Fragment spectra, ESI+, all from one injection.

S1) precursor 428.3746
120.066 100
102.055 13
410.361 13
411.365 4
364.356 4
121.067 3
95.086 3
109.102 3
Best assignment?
The ion is C25H50NO4+. Confidence 1.00. Retention 555 s.
Annotated peaks: 102.055: C4H8NO2+; 120.066: C4H10NO3+; 410.361: C25H48NO3+ loss of H2O

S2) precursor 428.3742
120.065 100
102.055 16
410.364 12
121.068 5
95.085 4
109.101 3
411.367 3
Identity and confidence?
The ion is C25H50NO4+. Confidence 1.00. Retention 557 s.
Annotated peaks: 95.085: C7H11+; 102.055: C4H8NO2+; 120.065: C4H10NO3+

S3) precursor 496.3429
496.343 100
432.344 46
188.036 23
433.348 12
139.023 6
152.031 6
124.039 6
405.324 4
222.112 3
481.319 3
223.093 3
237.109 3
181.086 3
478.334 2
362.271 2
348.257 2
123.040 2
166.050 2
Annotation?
Ion C26H51NNaO4S+, likely [M+Na]+ of C26H51NO4S; structure open. Confidence 0.93. Retention 547 s.
Annotated peaks: 124.039: C6H6NO2+; 152.031: C5H7NNaO3+; 181.086: C10H13O3+; 188.036: C5H11NNaO3S+; 223.093: C10H16NaO4+; 237.109: C11H18NaO4+; 348.257: C18H38NO3S+; 362.271: C19H40NO3S+; 432.344: C25H47NNaO3+ loss of CH4OS; 496.343: C26H51NNaO4S+ precursor
Chance of each structure for C26H51NO4S [M+Na]+: 0.22 CCCCCCCCCCCCCCCCCCCCC(=O)NC(CCS(C)=O)C(=O)O (in silico); 0.78 something else

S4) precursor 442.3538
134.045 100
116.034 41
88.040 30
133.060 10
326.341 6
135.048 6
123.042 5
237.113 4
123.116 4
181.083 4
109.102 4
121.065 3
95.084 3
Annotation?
Neutral formula C25H47NO5 ([M+H]+); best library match Asp-C21:0, SMILES CCCCCCCCCCCCCCCCCCCCC(=O)NC(CC(=O)O)C(=O)O. Chain isomers are possible. Retention 551 s.
Annotated peaks: 88.040: C3H6NO2+; 116.034: C4H6NO3+; 121.065: C8H9O+; 134.045: C4H8NO4+; 326.341: C21H44NO+

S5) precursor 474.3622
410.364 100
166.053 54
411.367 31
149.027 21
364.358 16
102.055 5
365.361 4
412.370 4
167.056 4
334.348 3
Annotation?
Ion C26H52NO4S+, likely [M+H]+ of C26H51NO4S; structure open. Confidence 0.99. Retention 549 s.
Annotated peaks: 102.055: C4H8NO2+; 149.027: C5H9O3S+; 166.053: C5H12NO3S+; 364.358: C24H46NO+; 410.364: C25H48NO3+ loss of CH4OS
Chance of each structure for C26H51NO4S [M+H]+: 0.13 CCCCCCCCCCCCCCCCCCCCC(=O)NC(CCS(C)=O)C(=O)O (in silico); 0.87 something else

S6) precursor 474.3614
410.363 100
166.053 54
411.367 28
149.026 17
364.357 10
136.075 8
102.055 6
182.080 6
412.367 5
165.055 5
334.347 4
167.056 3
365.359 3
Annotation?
Ion C26H52NO4S+, likely [M+H]+ of C26H51NO4S; structure open. Confidence 0.99. Retention 546 s.
Annotated peaks: 102.055: C4H8NO2+; 136.075: C8H10NO+; 149.026: C5H9O3S+; 165.055: C9H9O3+; 166.053: C5H12NO3S+; 182.080: C9H12NO3+; 334.347: C23H44N+; 364.357: C24H46NO+; 410.363: C25H48NO3+ loss of CH4OS
Chance of each structure for C26H51NO4S [M+H]+: 0.13 CCCCCCCCCCCCCCCCCCCCC(=O)NC(CCS(C)=O)C(=O)O (in silico); 0.87 something else

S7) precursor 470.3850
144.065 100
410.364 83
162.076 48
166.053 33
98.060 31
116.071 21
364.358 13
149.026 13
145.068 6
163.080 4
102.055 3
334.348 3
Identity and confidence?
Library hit: C(CCCCCCCCCCCCCCCCC)CCC(=O)NC(CCCC(=O)O)C(=O)O; C27H51NO5; [M+H]+. Branching and double-bond position are not determined by this spectrum. Retention 550 s.
Annotated peaks: 98.060: C5H8NO+; 102.055: C4H8NO2+; 116.071: C5H10NO2+; 144.065: C6H10NO3+; 162.076: C6H12NO4+; 334.348: C23H44N+; 364.358: C24H46NO+; 410.364: C25H48NO3+ loss of C2H4O2

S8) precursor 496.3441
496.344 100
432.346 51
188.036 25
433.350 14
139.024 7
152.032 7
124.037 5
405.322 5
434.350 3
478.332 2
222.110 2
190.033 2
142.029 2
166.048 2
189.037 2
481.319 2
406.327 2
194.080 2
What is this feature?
Ion C26H51NNaO4S+, likely [M+Na]+ of C26H51NO4S; structure open. Confidence 0.95. Retention 549 s.
Annotated peaks: 124.037: C4H7NNaO2+; 152.032: C5H7NNaO3+; 188.036: C5H11NNaO3S+; 432.346: C25H47NNaO3+ loss of CH4OS; 478.332: C26H49NNaO3S+ loss of H2O; 496.344: C26H51NNaO4S+ precursor
Chance of each structure for C26H51NO4S [M+Na]+: 0.22 CCCCCCCCCCCCCCCCCCCCC(=O)NC(CCS(C)=O)C(=O)O (in silico); 0.78 something else

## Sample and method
Mass spectrometer: maXis
Preparation in this study: Fatty acids chemically coupled to amines; crude mixtures analysed by LC-MS/MS on a Bruker maXis Q-ToF in positive mode, Kinetex polar C18 column, water/acetonitrile with 0.1% formic acid gradient.
Method: LC-MS/MS positive mode, maXis Q-ToF
Material: synthetic N-acyl amide mixture from C21:0 fatty acid
Run type: standard
Study: Synthetic mixtures of acyl amides
